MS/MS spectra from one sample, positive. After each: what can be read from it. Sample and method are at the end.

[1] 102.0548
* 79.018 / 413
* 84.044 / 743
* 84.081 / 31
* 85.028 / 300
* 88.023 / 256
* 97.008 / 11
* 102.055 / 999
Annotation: Likely formula C4H7NO2 ([M+H]+, ion C4H8NO2+). Observed at 1.4 min.
Assigned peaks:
- 84.044 C4H6NO+
- 85.028 C4H5O2+
- 102.055 C4H8NO2+ (precursor)
Structure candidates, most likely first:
- .gamma.-Amino-.beta.-hydroxybutyric acid, NCC(O)CC(=O)O as [M+H-H2O]+, p=0.19
- 4-aminobut-2-enoic acid, NCC=CC(=O)O as [M+H]+, p=0.04
- 3-iminobutanoic acid, CC(=N)CC(=O)O as [M+H]+, p=0.03
- other, p=0.74

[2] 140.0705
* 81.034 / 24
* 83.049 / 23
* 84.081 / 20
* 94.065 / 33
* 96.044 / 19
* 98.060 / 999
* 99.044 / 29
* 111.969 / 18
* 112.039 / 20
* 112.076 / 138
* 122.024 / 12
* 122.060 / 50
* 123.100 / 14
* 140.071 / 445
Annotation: Composition C7H10NO2+; not identified further. Observed at 0.6 min.
Assigned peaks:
- 98.060 C5H8NO+
- 112.076 C6H10NO+
- 122.060 C7H8NO+
- 140.071 C7H10NO2+ (precursor)

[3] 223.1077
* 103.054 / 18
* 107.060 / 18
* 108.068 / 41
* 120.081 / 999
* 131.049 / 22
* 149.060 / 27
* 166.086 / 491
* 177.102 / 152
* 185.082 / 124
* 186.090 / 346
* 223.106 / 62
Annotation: Glycyl-phenylalanine, NCC(=O)NC(Cc1ccccc1)C(=O)O or a close isomer (C11H14N2O3, [M+H]+). Class: Carboxylic acids and derivatives. Observed at 0.8 min.
Assigned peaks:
- 120.081 C8H10N+
- 166.086 C9H12NO2+
- 177.102 C10H13N2O+
- 223.106 C11H15N2O3+ (precursor)
Structure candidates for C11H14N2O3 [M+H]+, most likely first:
- Glycyl-phenylalanine, NCC(=O)NC(Cc1ccccc1)C(=O)O, p=0.91
- other, p=0.09

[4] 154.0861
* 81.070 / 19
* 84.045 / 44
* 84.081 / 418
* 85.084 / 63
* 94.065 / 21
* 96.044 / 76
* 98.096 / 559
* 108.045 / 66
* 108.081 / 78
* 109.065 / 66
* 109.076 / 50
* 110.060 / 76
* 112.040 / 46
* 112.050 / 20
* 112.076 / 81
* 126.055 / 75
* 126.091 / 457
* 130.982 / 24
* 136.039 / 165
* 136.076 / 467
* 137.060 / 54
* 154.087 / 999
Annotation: Composition C8H12NO2+; not identified further. Observed at 0.7 min.
Assigned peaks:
- 84.045 C4H6NO+
- 84.081 C5H10N+
- 96.044 C5H6NO+
- 98.096 C6H12N+
- 108.045 C6H6NO+
- 108.081 C7H10N+
- 109.065 C7H9O+
- 110.060 C6H8NO+
- 112.040 C5H6NO2+
- 112.076 C6H10NO+
- 126.055 C6H8NO2+
- 126.091 C7H12NO+
- 136.076 C8H10NO+
- 137.060 C8H9O2+
- 154.087 C8H12NO2+ (precursor)

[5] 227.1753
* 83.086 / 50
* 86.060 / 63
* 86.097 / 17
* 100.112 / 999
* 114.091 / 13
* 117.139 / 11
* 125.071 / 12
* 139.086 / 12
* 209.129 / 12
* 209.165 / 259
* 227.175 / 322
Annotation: Composition C12H23N2O2+; not identified further. Observed at 1.2 min.
Assigned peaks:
- 83.086 C6H11+
- 86.060 C4H8NO+
- 100.112 C6H14N+
- 209.165 C12H21N2O+
- 227.175 C12H23N2O2+ (precursor)

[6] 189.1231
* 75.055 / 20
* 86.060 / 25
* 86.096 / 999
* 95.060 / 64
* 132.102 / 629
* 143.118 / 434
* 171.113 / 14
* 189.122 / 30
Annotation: Likely formula C8H16N2O3 ([M+H]+, ion C8H17N2O3+). Class: Carboxylic acids and derivatives. Observed at 0.6 min.
Assigned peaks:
- 86.096 C5H12N+
- 95.060 C5H7N2+
- 132.102 C6H14NO2+
- 143.118 C7H15N2O+
- 189.122 C8H17N2O3+ (precursor)
Structure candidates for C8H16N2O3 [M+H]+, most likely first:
- Gly-Ile, CCC(C)C(NC(=O)CN)C(=O)O, p=0.16
- Gly-Leu, CC(C)CC(NC(=O)CN)C(=O)O, p=0.12
- other, p=0.72

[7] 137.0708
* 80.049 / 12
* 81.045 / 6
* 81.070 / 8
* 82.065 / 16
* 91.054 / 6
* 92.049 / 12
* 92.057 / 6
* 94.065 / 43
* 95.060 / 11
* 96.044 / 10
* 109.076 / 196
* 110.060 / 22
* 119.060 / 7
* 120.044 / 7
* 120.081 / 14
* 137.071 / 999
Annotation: Composition C7H9N2O+; not identified further. Observed at 0.7 min.
Assigned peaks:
- 80.049 C5H6N+
- 81.070 C6H9+
- 82.065 C5H8N+
- 92.049 C6H6N+
- 94.065 C6H8N+
- 95.060 C5H7N2+
- 96.044 C5H6NO+
- 109.076 C6H9N2+
- 110.060 C6H8NO+
- 137.071 C7H9N2O+ (precursor)

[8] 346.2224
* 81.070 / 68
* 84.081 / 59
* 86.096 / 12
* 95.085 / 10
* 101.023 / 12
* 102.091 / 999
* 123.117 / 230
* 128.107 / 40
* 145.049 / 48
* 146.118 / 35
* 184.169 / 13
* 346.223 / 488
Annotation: Composition C17H32NO6+; not identified further. Observed at 1.1 min.
Assigned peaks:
- 81.070 C6H9+
- 84.081 C5H10N+
- 102.091 C5H12NO+
- 123.117 C9H15+
- 128.107 C7H14NO+
- 145.049 C6H9O4+
- 346.223 C17H32NO6+ (precursor)

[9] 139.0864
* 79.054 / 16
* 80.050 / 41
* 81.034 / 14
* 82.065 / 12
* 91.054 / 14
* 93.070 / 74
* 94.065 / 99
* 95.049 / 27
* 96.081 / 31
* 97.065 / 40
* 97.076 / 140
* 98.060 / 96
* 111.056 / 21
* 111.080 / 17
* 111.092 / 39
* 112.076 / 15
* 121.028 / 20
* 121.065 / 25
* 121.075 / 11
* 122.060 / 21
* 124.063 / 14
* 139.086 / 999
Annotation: Composition C7H11N2O+; not identified further. Observed at 0.9 min.
Assigned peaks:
- 79.054 C6H7+
- 80.050 C5H6N+
- 81.034 C5H5O+
- 82.065 C5H8N+
- 94.065 C6H8N+
- 95.049 C6H7O+
- 96.081 C6H10N+
- 97.065 C6H9O+
- 97.076 C5H9N2+
- 98.060 C5H8NO+
- 111.056 C5H7N2O+
- 111.092 C6H11N2+
- 112.076 C6H10NO+
- 121.075 C7H9N2+
- 122.060 C7H8NO+
- 139.086 C7H11N2O+ (precursor)

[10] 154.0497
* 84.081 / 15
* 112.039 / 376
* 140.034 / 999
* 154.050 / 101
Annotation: Likely formula C7H7NO3 ([M+H]+, ion C7H8NO3+). Observed at 1.4 min.
Assigned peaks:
- 112.039 C5H6NO2+
- 140.034 C6H6NO3+
- 154.050 C7H8NO3+ (precursor)
Structure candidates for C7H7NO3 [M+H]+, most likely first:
- methyl 5-hydroxypyridine-2-carboxylate, COC(=O)c1ccc(O)cn1, p=0.13
- 5-hydroxy-3-methoxypyridine-2-carbaldehyde, COc1cc(O)cnc1C=O, p=0.07
- methyl 2-oxo-1H-pyridine-3-carboxylate, COC(=O)c1ccc[nH]c1=O, p=0.05
- 6-Methoxynicotinic acid, COc1ccc(C(=O)O)cn1, p=0.04
- other, p=0.71

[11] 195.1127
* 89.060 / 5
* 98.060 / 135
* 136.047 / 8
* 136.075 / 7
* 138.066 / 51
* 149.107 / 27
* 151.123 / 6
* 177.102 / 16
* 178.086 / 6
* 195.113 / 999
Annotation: Composition C10H15N2O2+; not identified further. Observed at 0.8 min.
Assigned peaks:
- 98.060 C5H8NO+
- 136.075 C8H10NO+
- 149.107 C9H13N2+
- 151.123 C9H15N2+
- 177.102 C10H13N2O+
- 178.086 C10H12NO2+
- 195.113 C10H15N2O2+ (precursor)

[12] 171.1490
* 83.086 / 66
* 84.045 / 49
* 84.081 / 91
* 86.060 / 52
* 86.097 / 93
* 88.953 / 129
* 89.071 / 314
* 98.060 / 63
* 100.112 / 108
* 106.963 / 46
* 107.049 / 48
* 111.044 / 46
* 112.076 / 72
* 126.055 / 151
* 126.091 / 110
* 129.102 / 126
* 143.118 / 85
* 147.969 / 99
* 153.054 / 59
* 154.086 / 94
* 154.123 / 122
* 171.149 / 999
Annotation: Likely formula C9H18N2O ([M+H]+, ion C9H19N2O+). Observed at 0.7 min.
Assigned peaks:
- 83.086 C6H11+
- 84.045 C4H6NO+
- 84.081 C5H10N+
- 86.060 C4H8NO+
- 86.097 C5H12N+
- 89.071 C3H9N2O+
- 98.060 C5H8NO+
- 100.112 C6H14N+
- 112.076 C6H10NO+
- 126.091 C7H12NO+
- 129.102 C6H13N2O+
- 143.118 C7H15N2O+
- 154.123 C9H16NO+
- 171.149 C9H19N2O+ (precursor)

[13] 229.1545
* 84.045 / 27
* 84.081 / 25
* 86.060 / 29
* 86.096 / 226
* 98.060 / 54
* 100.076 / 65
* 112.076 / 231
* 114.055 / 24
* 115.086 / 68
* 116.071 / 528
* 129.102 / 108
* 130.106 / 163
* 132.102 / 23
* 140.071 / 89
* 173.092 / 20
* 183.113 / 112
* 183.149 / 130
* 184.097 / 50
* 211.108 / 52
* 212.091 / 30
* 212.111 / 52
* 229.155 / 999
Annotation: Likely formula C11H20N2O3 ([M+H]+, ion C11H21N2O3+). Class: Carboxylic acids and derivatives. Observed at 0.6 min.
Assigned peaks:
- 84.045 C4H6NO+
- 84.081 C5H10N+
- 86.060 C4H8NO+
- 86.096 C5H12N+
- 98.060 C5H8NO+
- 100.076 C5H10NO+
- 112.076 C6H10NO+
- 114.055 C5H8NO2+
- 115.086 C5H11N2O+
- 116.071 C5H10NO2+
- 129.102 C6H13N2O+
- 132.102 C6H14NO2+
- 140.071 C7H10NO2+
- 183.113 C9H15N2O2+
- 183.149 C10H19N2O+
- 184.097 C9H14NO3+
- 229.155 C11H21N2O3+ (precursor)
Structure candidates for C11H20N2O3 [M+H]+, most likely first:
- Leucylproline, CC(C)CC(N)C(=O)N1CCCC1C(=O)O, p=0.05
- Pro-ile, CCC(C)C(NC(=O)C1CCCN1)C(=O)O, p=0.04
- H-Ile-Pro-OH, CCC(C)C(N)C(=O)N1CCCC1C(=O)O, p=0.04
- other, p=0.87

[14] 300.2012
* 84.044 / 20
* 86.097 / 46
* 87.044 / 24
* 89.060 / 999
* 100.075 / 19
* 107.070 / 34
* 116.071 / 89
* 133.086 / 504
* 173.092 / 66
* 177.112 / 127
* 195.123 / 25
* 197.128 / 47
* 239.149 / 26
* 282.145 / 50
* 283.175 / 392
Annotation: Best structure, with high confidence: Hexaethylene glycol, OCCOCCOCCOCCOCCOCCO (C12H26O7, [M+NH4]+). Observed at 1.4 min.
Assigned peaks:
- 89.060 C4H9O2+
- 133.086 C6H13O3+
- 283.175 C12H27O7+
Structure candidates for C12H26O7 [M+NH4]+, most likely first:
- Hexaethylene glycol, OCCOCCOCCOCCOCCOCCO, p=0.93
- other, p=0.07

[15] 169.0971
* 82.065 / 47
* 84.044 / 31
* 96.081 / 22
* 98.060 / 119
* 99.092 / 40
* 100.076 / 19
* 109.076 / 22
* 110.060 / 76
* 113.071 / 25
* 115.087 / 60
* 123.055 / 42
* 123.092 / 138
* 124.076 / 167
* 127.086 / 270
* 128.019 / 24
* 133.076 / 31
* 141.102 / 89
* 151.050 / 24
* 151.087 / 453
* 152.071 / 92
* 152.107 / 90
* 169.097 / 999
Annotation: Composition C8H13N2O2+; not identified further. Observed at 0.5 min.
Assigned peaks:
- 82.065 C5H8N+
- 84.044 C4H6NO+
- 96.081 C6H10N+
- 98.060 C5H8NO+
- 99.092 C5H11N2+
- 100.076 C5H10NO+
- 109.076 C6H9N2+
- 110.060 C6H8NO+
- 113.071 C5H9N2O+
- 115.087 C5H11N2O+
- 123.055 C6H7N2O+
- 123.092 C7H11N2+
- 124.076 C7H10NO+
- 127.086 C6H11N2O+
- 133.076 C8H9N2+
- 141.102 C7H13N2O+
- 151.087 C8H11N2O+
- 152.071 C8H10NO2+
- 169.097 C8H13N2O2+ (precursor)

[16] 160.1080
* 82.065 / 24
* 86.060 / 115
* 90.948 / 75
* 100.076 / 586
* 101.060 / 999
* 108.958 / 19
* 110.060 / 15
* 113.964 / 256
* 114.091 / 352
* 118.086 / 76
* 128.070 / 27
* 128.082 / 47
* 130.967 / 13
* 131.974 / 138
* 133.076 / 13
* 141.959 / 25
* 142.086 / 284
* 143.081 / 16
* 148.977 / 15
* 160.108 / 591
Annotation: Likely formula C6H13N3O2 ([M+H]+, ion C6H14N3O2+). Class: Carboxylic acids and derivatives. Observed at 0.5 min.
Assigned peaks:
- 86.060 C4H8NO+
- 100.076 C5H10NO+
- 101.060 C5H9O2+
- 118.086 C5H12NO2+
- 128.082 C5H10N3O+
- 160.108 C6H14N3O2+ (precursor)
Structure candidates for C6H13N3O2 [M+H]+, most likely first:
- Guanidinobutyric acid methyl ester, COC(=O)CCCNC(=N)N, p=0.37
- delta-guanidinovaleric acid, N=C(N)NCCCCC(=O)O, p=0.07
- other, p=0.56

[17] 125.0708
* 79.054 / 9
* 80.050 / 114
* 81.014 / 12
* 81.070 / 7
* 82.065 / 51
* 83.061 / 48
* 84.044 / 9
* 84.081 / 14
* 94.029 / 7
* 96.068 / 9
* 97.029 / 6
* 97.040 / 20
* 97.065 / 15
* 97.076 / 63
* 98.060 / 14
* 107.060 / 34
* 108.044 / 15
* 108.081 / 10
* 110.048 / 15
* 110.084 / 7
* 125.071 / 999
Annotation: Likely formula C6H8N2O ([M+H]+, ion C6H9N2O+). Observed at 0.6 min.
Assigned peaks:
- 80.050 C5H6N+
- 82.065 C5H8N+
- 83.061 C4H7N2+
- 84.044 C4H6NO+
- 94.029 C5H4NO+
- 97.040 C4H5N2O+
- 97.076 C5H9N2+
- 98.060 C5H8NO+
- 107.060 C6H7N2+
- 108.044 C6H6NO+
- 110.048 C5H6N2O+•
- 125.071 C6H9N2O+ (precursor)
Structure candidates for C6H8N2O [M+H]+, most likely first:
- 5-ethyl-1H-pyrimidin-2-one, CCc1cnc(=O)[nH]c1, p=0.10
- 5-prop-2-enyl-1H-imidazol-4-ol, C=CCc1[nH]cnc1O, p=0.04
- other, p=0.86

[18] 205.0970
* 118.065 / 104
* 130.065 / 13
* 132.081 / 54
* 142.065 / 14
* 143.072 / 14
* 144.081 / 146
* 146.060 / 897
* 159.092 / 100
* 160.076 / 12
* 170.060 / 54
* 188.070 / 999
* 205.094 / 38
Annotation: [M+H]+, C11H12N2O2, NC(Cc1c[nH]c2ccccc12)C(=O)O, Tryptophan [level 2] Alternative with the same formula: O=C(O)CNCc1c[nH]c2ccccc12. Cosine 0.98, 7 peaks. Observed at 0.9 min.
Assigned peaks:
- 118.065 C8H8N+
- 130.065 C9H8N+
- 132.081 C9H10N+
- 142.065 C10H8N+
- 144.081 C10H10N+
- 146.060 C9H8NO+
- 159.092 C10H11N2+
- 160.076 C10H10NO+
- 170.060 C11H8NO+
- 188.070 C11H10NO2+

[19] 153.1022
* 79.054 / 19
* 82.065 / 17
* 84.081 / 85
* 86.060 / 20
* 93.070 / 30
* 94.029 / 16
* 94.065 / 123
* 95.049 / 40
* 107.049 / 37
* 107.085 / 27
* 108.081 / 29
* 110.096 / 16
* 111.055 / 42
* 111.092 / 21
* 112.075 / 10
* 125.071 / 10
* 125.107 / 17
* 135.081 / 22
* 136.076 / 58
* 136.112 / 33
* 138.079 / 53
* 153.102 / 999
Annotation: Likely formula C8H12N2O ([M+H]+, ion C8H13N2O+). Observed at 1.4 min.
Assigned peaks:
- 79.054 C6H7+
- 82.065 C5H8N+
- 84.081 C5H10N+
- 86.060 C4H8NO+
- 93.070 C7H9+
- 94.029 C5H4NO+
- 94.065 C6H8N+
- 95.049 C6H7O+
- 107.049 C7H7O+
- 108.081 C7H10N+
- 110.096 C7H12N+
- 111.055 C5H7N2O+
- 111.092 C6H11N2+
- 112.075 C6H10NO+
- 125.071 C6H9N2O+
- 125.107 C7H13N2+
- 136.076 C8H10NO+
- 138.079 C7H10N2O+•
- 153.102 C8H13N2O+ (precursor)

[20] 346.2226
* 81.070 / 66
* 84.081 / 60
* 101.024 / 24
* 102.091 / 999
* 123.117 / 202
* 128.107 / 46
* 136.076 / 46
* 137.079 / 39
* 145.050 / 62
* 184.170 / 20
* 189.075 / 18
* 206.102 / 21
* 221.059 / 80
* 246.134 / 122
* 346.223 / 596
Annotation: Likely formula C17H31NO6 ([M+H]+, ion C17H32NO6+). Observed at 0.7 min.
Assigned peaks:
- 81.070 C6H9+
- 84.081 C5H10N+
- 102.091 C5H12NO+
- 123.117 C9H15+
- 128.107 C7H14NO+
- 136.076 C8H10NO+
- 145.050 C6H9O4+
- 246.134 C11H20NO5+
- 346.223 C17H32NO6+ (precursor)
Structure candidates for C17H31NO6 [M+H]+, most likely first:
- CC1(C)CC(OC(=O)CCC(=O)OCCO)CC(C)(C)N1CCO (in silico), p=0.16
- CC1(C)CC(OCCOC(=O)CCC(=O)O)CC(C)(C)N1CCO (in silico), p=0.05
- other, p=0.79

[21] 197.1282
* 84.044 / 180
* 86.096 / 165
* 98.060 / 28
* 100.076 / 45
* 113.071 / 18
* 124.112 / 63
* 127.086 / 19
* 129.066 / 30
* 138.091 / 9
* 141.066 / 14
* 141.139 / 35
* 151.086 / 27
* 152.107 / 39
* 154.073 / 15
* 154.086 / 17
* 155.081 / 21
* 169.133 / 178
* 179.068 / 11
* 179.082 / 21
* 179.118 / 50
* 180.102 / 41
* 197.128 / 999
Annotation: Composition C10H17N2O2+; not identified further. Observed at 1.3 min.
Assigned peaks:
- 84.044 C4H6NO+
- 86.096 C5H12N+
- 98.060 C5H8NO+
- 100.076 C5H10NO+
- 113.071 C5H9N2O+
- 124.112 C8H14N+
- 127.086 C6H11N2O+
- 129.066 C5H9N2O2+
- 138.091 C8H12NO+
- 141.066 C6H9N2O2+
- 141.139 C8H17N2+
- 151.086 C8H11N2O+
- 152.107 C9H14NO+
- 154.086 C8H12NO2+
- 155.081 C7H11N2O2+
- 169.133 C9H17N2O+
- 179.118 C10H15N2O+
- 180.102 C10H14NO2+
- 197.128 C10H17N2O2+ (precursor)

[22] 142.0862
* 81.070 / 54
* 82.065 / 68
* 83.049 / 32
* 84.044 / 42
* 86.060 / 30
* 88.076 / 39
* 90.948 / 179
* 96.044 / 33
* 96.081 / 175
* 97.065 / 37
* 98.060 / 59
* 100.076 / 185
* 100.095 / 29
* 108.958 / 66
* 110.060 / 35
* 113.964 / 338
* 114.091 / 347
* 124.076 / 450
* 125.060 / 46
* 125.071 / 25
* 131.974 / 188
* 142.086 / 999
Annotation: Composition C7H12NO2+; not identified further. Observed at 0.6 min.
Assigned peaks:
- 81.070 C6H9+
- 82.065 C5H8N+
- 83.049 C5H7O+
- 84.044 C4H6NO+
- 86.060 C4H8NO+
- 88.076 C4H10NO+
- 96.044 C5H6NO+
- 96.081 C6H10N+
- 97.065 C6H9O+
- 98.060 C5H8NO+
- 100.076 C5H10NO+
- 110.060 C6H8NO+
- 114.091 C6H12NO+
- 124.076 C7H10NO+
- 125.060 C7H9O2+
- 142.086 C7H12NO2+ (precursor)

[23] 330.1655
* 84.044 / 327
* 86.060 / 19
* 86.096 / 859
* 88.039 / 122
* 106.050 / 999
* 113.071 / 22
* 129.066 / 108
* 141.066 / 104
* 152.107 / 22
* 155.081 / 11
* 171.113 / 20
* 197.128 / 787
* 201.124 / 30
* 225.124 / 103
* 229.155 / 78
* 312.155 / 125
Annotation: Composition C14H24N3O6+; not identified further. Class: Carboxylic acids and derivatives. Observed at 1.3 min.
Assigned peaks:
- 84.044 C4H6NO+
- 86.096 C5H12N+
- 88.039 C3H6NO2+
- 106.050 C3H8NO3+
- 129.066 C5H9N2O2+
- 141.066 C6H9N2O2+
- 197.128 C10H17N2O2+
- 225.124 C11H17N2O3+
- 229.155 C11H21N2O3+
- 312.155 C14H22N3O5+
Structure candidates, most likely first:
- Glu-Leu-Ser, CC(C)CC(NC(=O)C(N)CCC(=O)O)C(=O)NC(CO)C(=O)O as [M+H-H2O]+, p=0.12
- CC(C)CC(NC(=O)C1CCC(=O)N1)C(=O)NC(CO)C(=O)O as [M+H]+ (in silico), p=0.07
- Glu-Ile-Ser, CCC(C)C(NC(=O)C(N)CCC(=O)O)C(=O)NC(CO)C(=O)O as [M+H-H2O]+, p=0.04
- other, p=0.77

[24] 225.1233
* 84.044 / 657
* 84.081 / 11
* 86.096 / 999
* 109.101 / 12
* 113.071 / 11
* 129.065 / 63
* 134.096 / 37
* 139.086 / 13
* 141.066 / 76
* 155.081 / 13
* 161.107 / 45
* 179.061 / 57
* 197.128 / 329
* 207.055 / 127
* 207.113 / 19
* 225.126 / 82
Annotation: Composition C11H17N2O3+; not identified further. Observed at 1.2 min.
Assigned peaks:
- 84.044 C4H6NO+
- 86.096 C5H12N+
- 129.065 C5H9N2O2+
- 141.066 C6H9N2O2+
- 161.107 C10H13N2+
- 197.128 C10H17N2O2+
Structure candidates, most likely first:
- Pyroglutamylleucine, CC(C)CC(NC(=O)C1CCC(=O)N1)C(=O)O as [M+H-H2O]+, p=0.14
- CC(C)CC1NC(=O)C(CCC(=O)O)NC1=O as [M+H-H2O]+, p=0.13
- CC(C)CC1NC(=O)C2CC(=O)CN2C1=O as [M+H]+ (in silico), p=0.03
- other, p=0.70

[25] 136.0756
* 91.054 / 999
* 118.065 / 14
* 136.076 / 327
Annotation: Composition C8H10NO+; not identified further. Class: Benzene and substituted derivatives. Observed at 1.5 min.
Assigned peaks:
- 91.054 C7H7+
- 136.076 C8H10NO+ (precursor)

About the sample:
Organism: Homo sapiens
Acquired on: Q Exactive
This injection: material: tooth powder; clinical group: no disease reported; extract: methanol-water (1:1); method: C18 reverse phase, ESI positive, Q Exactive
Title: phase2 1000 teeth
